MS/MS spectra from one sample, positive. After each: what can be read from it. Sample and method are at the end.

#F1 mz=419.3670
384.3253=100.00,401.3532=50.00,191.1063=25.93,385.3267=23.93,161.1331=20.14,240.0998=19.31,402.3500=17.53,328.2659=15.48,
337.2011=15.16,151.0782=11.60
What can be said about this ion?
The ion is C26H47N2O2+. Estimated probability 0.99. RT 403 s.
Possible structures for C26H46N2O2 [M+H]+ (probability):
CCCCCC(O)C=CC1CC2CC(C2)C1CC=CCCCC(=O)NCCCCN (in silico) (0.08)
CCCCCC(O)C=CC1CCC2CC(=CCCCC(=O)NCCCCCN)CC12 (in silico) (0.05)
none of these (0.87)
Annotated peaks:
401.3532 C26H45N2O+
384.3253 C26H42NO+
191.1063 C12H15O2+
161.1331 C12H17+

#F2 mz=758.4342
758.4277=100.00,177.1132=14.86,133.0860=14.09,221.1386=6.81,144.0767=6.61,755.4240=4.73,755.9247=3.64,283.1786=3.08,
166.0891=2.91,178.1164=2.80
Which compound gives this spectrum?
No annotation. RT 216 s.

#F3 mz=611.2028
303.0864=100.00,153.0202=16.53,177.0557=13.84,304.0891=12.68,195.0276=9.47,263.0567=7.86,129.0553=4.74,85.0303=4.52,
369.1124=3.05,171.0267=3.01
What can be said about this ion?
Best ion formula, uncertain: C28H35O15+. Another ion of the same compound would help confirm this. Estimated probability 0.69. RT 139 s.
Annotated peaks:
303.0864 C16H15O6+
177.0557 C10H9O3+
129.0553 C6H9O3+

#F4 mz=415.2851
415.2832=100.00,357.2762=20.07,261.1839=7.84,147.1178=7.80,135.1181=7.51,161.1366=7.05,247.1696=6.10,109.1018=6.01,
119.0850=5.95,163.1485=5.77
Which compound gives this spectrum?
Formula C24H40O4, ion [M+Na]+. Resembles ChenoDeoxyCholic acid (CC(CCC(=O)O)C1CCC2C3C(O)CC4CC(O)CCC4(C)C3CCC12C) but not peak for peak; possibly an isomer. Alternative with the same formula: Deoxycholic acid (CC(CCC(=O)O)C1CCC2C3CCC4CC(O)CCC4(C)C3CC(O)C12C). RT 406 s.
Annotated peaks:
415.2832 C24H40NaO4+ (precursor)
357.2762 C22H38NaO2+
247.1696 C16H23O2+
163.1485 C12H19+
147.1178 C11H15+
119.0850 C9H11+
109.1018 C8H13+

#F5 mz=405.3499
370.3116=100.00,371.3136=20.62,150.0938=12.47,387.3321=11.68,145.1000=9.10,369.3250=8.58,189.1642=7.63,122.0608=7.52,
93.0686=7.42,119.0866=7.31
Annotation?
The ion is C25H45N2O2+. Estimated probability 0.94. RT 392 s.
Possible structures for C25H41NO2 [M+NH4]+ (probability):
CCC1C(O)C2C3CCC(C(C)CC#N)C3(C)CCC2C2(C)CCC(O)CC12 (0.08)
CNC(=O)CCC(C)C1CCC2C3CC=C4CC(O)CCC4(C)C3CCC12C (0.06)
none of these (0.86)
Annotated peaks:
370.3116 C25H40NO+
189.1642 C14H21+
122.0608 C7H8NO+
119.0866 C9H11+

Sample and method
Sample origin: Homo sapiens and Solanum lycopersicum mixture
MS platform: maXis
Serum percent: 50
Material: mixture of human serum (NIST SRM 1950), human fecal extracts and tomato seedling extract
Extract: 70/30 methanol/water, SPE Oasis HLB
Project: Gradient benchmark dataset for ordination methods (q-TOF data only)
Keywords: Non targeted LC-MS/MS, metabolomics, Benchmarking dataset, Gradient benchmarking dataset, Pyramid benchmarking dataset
